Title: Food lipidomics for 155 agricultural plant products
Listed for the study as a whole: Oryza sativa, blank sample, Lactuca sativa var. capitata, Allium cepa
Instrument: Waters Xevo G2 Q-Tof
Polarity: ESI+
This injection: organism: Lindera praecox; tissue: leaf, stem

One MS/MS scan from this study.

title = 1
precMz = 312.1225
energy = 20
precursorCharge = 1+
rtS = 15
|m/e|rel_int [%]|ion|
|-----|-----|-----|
|176.0605|15||
|177.0713|56||
|182.0761|15||
|194.0726|15|C14H10O+•|
|205.0655|100|C15H9O+|
|206.0718|27|C15H10O+•|
|233.0637|14||
|235.0751|94|C16H11O2+ loss of C2H7NO2|
|236.0789|23||
|237.0998|14|C12H15NO4+•|
|263.0702|59|C17H11O3+ loss of CH7NO|
|264.0756|33||
|265.0875|19|C17H13O3+ loss of CH5NO|
|280.0708|23||
ID: Likely formula C18H17NO4 ([M+H]+, ion C18H18NO4+).
Structure candidates for C18H17NO4 [M+H]+, most likely first: R-(-)-actinodaphnine, COc1cc2c(cc1O)CC1NCCc3cc4c(c-2c31)OCO4, p=0.20 | COc1cc2c(cc1O)CC1CNCc3cc4c(c-2c31)OCO4, p=0.05 | Launobine, COc1ccc2c(c1O)-c1c3c(cc4c1C(C2)NCC4)OCO3, p=0.03 | other, p=0.72
